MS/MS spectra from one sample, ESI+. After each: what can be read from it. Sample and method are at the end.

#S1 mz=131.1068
strong (>30%): 89.060 91.055 103.055 69.071 [C5H9+ loss of C2H6O2] 95.086 [C7H11+ loss of 2 H2O] 67.055 [C5H7+ loss of C2H8O2] 55.055 [C4H7+ loss of C3H8O2]
medium (5-30%): 57.035 [C3H5O+ loss of C4H10O] 85.029 57.071 [C4H9+ loss of C3H6O2] 85.049 71.050 [C4H7O+ loss of C3H8O] 116.063 53.040 [C4H5+ loss of C3H10O2] 75.045 [C3H7O2+ loss of C4H8] 95.050 93.070 129.070 113.060 84.005 59.050 [C3H7O+ loss of C4H8O] 66.097
-> Ion C7H15O2+, likely [M+H]+ of C7H14O2; structure open. (p = 0.97). Retention time: 5 s.
Ranked candidates for C7H14O2 [M+H]+: Heptanoate, CCCCCCC(=O)O, p=0.45; something else, p=0.55

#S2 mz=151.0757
strong (>30%): 123.081 [C8H11O+ loss of CO] 95.086 [C7H11+ loss of C2O2] 151.076 [C9H11O2+ (precursor)] 105.071 [C8H9+ loss of CH2O2] 128.020 67.055 [C5H7+ loss of C4H4O2] 95.050 [C6H7O+ loss of C3H4O] 81.071 [C6H9+ loss of C3H2O2] 100.025 81.034 [C5H5O+ loss of C4H6O] 79.055 [C6H7+ loss of C3H4O2]
medium (5-30%): 109.065 [C7H9O+ loss of C2H2O] 93.071 [C7H9+ loss of C2H2O2] 91.055 [C7H7+ loss of C2H4O2] 133.102 57.035 [C3H5O+ loss of C6H6O] 133.066 [C9H9O+ loss of H2O] 86.993 105.004 107.086 [C8H11+ loss of CO2] 89.061 55.019 [C3H3O+ loss of C6H8O] 107.050 [C7H7O+ loss of C2H4O] 109.102 55.055 [C4H7+ loss of C5H4O2] 83.050 [C5H7O+ loss of C4H4O] 82.015 118.035
-> Ion formula C9H11O2+; adduct and structure open. (p = 1.00). Retention time: 126 s.

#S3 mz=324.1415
strong (>30%): 324.143 [C14H23NNaO6+ (precursor)] 264.121 [C12H19NNaO4+ loss of C2H4O2]
medium (5-30%): 200.129 [C10H18NO3+] 95.086 [C7H11+] 283.116 [C12H20NaO6+ loss of C2H3N]
weak (<5%): 123.081 [C8H11O+] 155.107 [C9H15O2+] 204.101 [C10H15NNaO2+] 223.095 [C10H16NaO4+] 140.107 [C8H14NO+] 233.081 [C11H14NaO4+ loss of C3H9NO2] 264.092 91.055 292.110 306.174 264.151 120.045 281.129 72.082 81.070
-> Ion C14H23NNaO6+, likely [M+Na]+ of C14H23NO6; structure open. (p = 0.92). Retention time: 152 s.

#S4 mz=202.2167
strong (>30%): 142.160 [C9H20N+ loss of C3H8O] 72.082 [C4H10N+] 202.217 [C12H28NO+ (precursor)] 115.965
medium (5-30%): 100.113 [C6H14N+] 57.071 [C4H9+] 118.087 116.973 133.975 165.991 184.207 [C12H26N+ loss of H2O] 184.002 55.055 [C4H7+] 156.991 156.139 86.097 [C5H12N+] 58.066 [C3H8N+]
weak (<5%): 142.095 56.966 146.154 69.071 73.085 114.056 142.976 197.913 80.064
-> Ion C12H28NO+, likely [M+H]+ of C12H27NO; structure open. (p = 0.97). Retention time: 152 s.

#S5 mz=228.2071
strong (>30%): 72.082 [C4H10N+] 183.150 [C10H19N2O+ loss of C2H7N]
medium (5-30%): 156.139 [C9H18NO+ loss of C3H8N2] 118.968 57.071 [C4H9+] 163.966 95.086 [C7H11+] 81.071 [C6H9+] 163.941 55.055 [C4H7+] 67.055 [C5H7+] 55.935 109.102 [C8H13+] 117.960 116.953 175.149 119.976 186.957 128.952 186.113 69.071 [C5H9+] 97.102 [C7H13+] 91.055 [C7H7+] 181.951 83.087 [C6H11+]
weak (<5%): 186.982 183.114 100.957
-> Ion formula C12H26N3O+; adduct and structure open. (p = 0.96). Retention time: 153 s.

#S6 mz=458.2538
strong (>30%): 161.097 [C11H13O+] 182.082 [C9H12NO3+] 263.165 [C16H23O3+] 458.256 [C26H36NO6+ (precursor)] 203.107 [C13H15O2+] 57.071 [C4H9+] 356.186 [C21H26NO4+] 278.188 [C17H26O3+•]
medium (5-30%): 384.182 [C22H26NO5+ loss of C4H10O] 223.076 [C15H11O2+] 136.076 [C8H10NO+] 412.251 [C25H34NO4+ loss of CH2O2] 279.139 [C19H19O2+] 320.164 [C18H24O5+•] 165.055 [C9H9O3+] 325.144 [C20H21O4+] 402.194 [C22H28NO6+ loss of C4H8] 91.055 [C7H7+] 440.242 107.050 [C7H7O+] 264.102 [C14H16O5+•] 366.173 422.236 [C26H32NO4+ loss of 2 H2O] 296.165 283.134 [C18H19O3+] 308.141 123.044 [C7H7O2+] 277.180 [C17H25O3+]
-> Ion C26H36NO6+, likely [M+H]+ of C26H35NO6; structure open. (p = 0.82). Retention time: 155 s.

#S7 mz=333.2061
strong (>30%): 333.206 [C20H29O4+ (precursor)] 315.196 [C20H27O3+ loss of H2O] 71.086 [C5H11+] 217.123 81.071 [C6H9+]
medium (5-30%): 79.055 [C6H7+] 91.055 [C7H7+] 105.071 [C8H9+] 131.086 [C10H11+] 199.112 [C14H15O+] 93.071 [C7H9+] 95.086 [C7H11+] 67.055 [C5H7+] 129.071 [C10H9+] 99.081 [C6H11O+] 107.086 [C8H11+] 133.065 [C9H9O+] 107.050 [C7H7O+] 269.191 [C19H25O+ loss of CH2O2 + H2O] 69.071 [C5H9+] 153.041 143.086 [C11H11+] 55.019 [C3H3O+] 95.050 [C6H7O+] 287.201 [C19H27O2+ loss of CH2O2] 297.185 55.055 [C4H7+] 109.065 [C7H9O+]
-> Ion formula C20H29O4+; adduct and structure open. (p = 1.00). Retention time: 161 s.
Ranked candidates for C20H28O4 [M+H]+: 7-[2-oxo-5-(3-oxooct-1-enyl)cyclopentyl]hept-5-ynoic acid, CCCCCC(=O)C=CC1CCC(=O)C1CC#CCCCC(=O)O, p=0.39; something else, p=0.61

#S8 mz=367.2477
strong (>30%): 293.212 [C18H29O3+ loss of C3H6O2] 367.248 [C21H35O5+ (precursor)]
medium (5-30%): 71.086 [C5H11+] 55.055 [C4H7+] 67.055 [C5H7+] 81.071 [C6H9+] 95.086 [C7H11+] 275.201 [C18H27O2+ loss of C3H8O3] 69.071 [C5H9+] 93.071 [C7H9+] 99.081 [C6H11O+] 79.055 [C6H7+] 125.097 [C8H13O+] 107.086 [C8H11+] 85.029 [C4H5O2+] 55.019 [C3H3O+] 91.055 [C7H7+] 97.102 [C7H13+] 99.045 [C5H7O2+] 83.086 [C6H11+] 121.102 [C9H13+] 133.102 [C10H13+] 105.070 [C8H9+] 109.102 [C8H13+] 95.050 [C6H7O+] 57.071 [C4H9+] 57.034 [C3H5O+] 151.112 [C10H15O+]
-> Ion formula C21H35O5+; adduct and structure open. (p = 0.96). Retention time: 172 s.

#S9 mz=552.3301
strong (>30%): 411.312 [C24H43O5+] 364.262 [C18H39NO4P+] 71.050 [C4H7O+]
medium (5-30%): 87.045 [C4H7O2+] 189.076 [C8H13O5+] 57.071 [C4H9+] 115.039 [C5H7O3+] 99.045 [C5H7O2+] 71.086 [C5H11+] 266.284 95.086 [C7H11+] 69.071 [C5H9+] 81.071 [C6H9+] 67.055 [C5H7+] 85.102 [C6H13+] 83.086 [C6H11+] 88.040 [C3H6NO2+] 55.055 [C4H7+] 184.074 [C5H15NO4P+] 57.034 [C3H5O+] 109.102 [C8H13+] 97.102 [C7H13+]
weak (<5%): 98.985 [H4O4P+] 313.275 [C19H37O3+] 55.019 [C3H3O+] 155.010 84.082 173.081
-> Ion formula C26H51NO9P+; adduct and structure open. Class: Glycerophospholipids. (p = 0.97). Retention time: 179 s.

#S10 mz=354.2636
strong (>30%): 182.118 [C10H16NO2+] 354.265 [C20H36NO4+ (precursor)] 200.129 [C10H18NO3+] 312.254 [C18H34NO3+ loss of C2H2O] 242.139 [C12H20NO4+] 57.071 [C4H9+] 224.129 [C12H18NO3+] 109.102 [C8H13+] 71.086 [C5H11+] 136.112 [C9H14N+]
medium (5-30%): 85.029 [C4H5O2+] 165.091 [C10H13O2+] 183.102 [C10H15O3+] 137.097 [C9H13O+] 164.108 [C10H14NO+] 154.123 [C9H16NO+] 119.086 [C9H11+] 294.243 [C18H32NO2+ loss of C2H4O2] 95.086 [C7H11+] 93.071 [C7H9+] 81.071 [C6H9+] 86.032 196.134 [C11H18NO2+] 121.102 [C9H13+] 67.055 [C5H7+] 308.296 69.071 [C5H9+] 55.055 [C4H7+]
-> Ion formula C20H36NO4+; adduct and structure open. (p = 1.00). Retention time: 181 s.

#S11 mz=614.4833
strong (>30%): 59.050 [C3H7O+]
medium (5-30%): 173.154 [C10H21O2+] 57.071 [C4H9+] 89.060 [C4H9O2+] 115.112 [C7H15O+] 117.092 [C6H13O2+] 133.086 [C6H13O3+] 71.086 [C5H11+]
weak (<5%): 415.256 [C18H39O10+] 177.113 [C8H17O4+] 231.196 [C13H27O3+] 101.097 597.457 175.134 57.034 85.102 614.489 [C31H68NO10+ (precursor)] 184.074
-> Ion C31H68NO10+, likely [M+NH4]+ of C31H64O10; structure open. Class: Organooxygen compounds. (p = 0.94). Retention time: 188 s.
Ranked candidates for C31H64O10 [M+NH4]+: CCCCOCC(C)OCC(C)OCC(C)OCC(C)OCC(C)OCC(C)OCC(C)OCC(C)OCC(C)O, p=0.46; CCCCOC(C)COC(C)COC(C)COC(C)COC(C)COC(C)COC(C)COC(C)COC(C)CO, p=0.09; something else, p=0.45

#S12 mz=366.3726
strong (>30%): 366.373 [C24H48NO+ (precursor)] 69.071 [C5H9+] 83.086 [C6H11+] 57.071 [C4H9+] 184.074
medium (5-30%): 349.347 [C24H45O+ loss of NH3] 97.102 [C7H13+] 55.055 [C4H7+] 81.071 [C6H9+] 95.086 [C7H11+] 71.086 [C5H11+] 264.269 [C18H34N+] 331.336 [C24H43+ loss of H2O + NH3] 86.097 [C5H12N+] 67.055 [C5H7+] 93.071 [C7H9+] 121.102 [C9H13+] 85.102 [C6H13+] 107.086 [C8H11+] 109.102 [C8H13+] 111.117 [C8H15+] 135.117 [C10H15+] 100.076 [C5H10NO+] 111.081 [C7H11O+] 114.092 [C6H12NO+] 125.000 149.133 [C11H17+] 97.065 [C6H9O+]
-> Best formula C24H47NO as [M+H]+; not identified further. Retention time: 223 s.

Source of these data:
Species: Mus musculus
Acquired on: Q Exactive Plus
Treatment: influenza A virus infection
Material: lung tissue
Extract: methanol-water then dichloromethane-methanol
Health: influenza
Latitude and longitude as deposited: 35.19 N, 97.44 W
Method: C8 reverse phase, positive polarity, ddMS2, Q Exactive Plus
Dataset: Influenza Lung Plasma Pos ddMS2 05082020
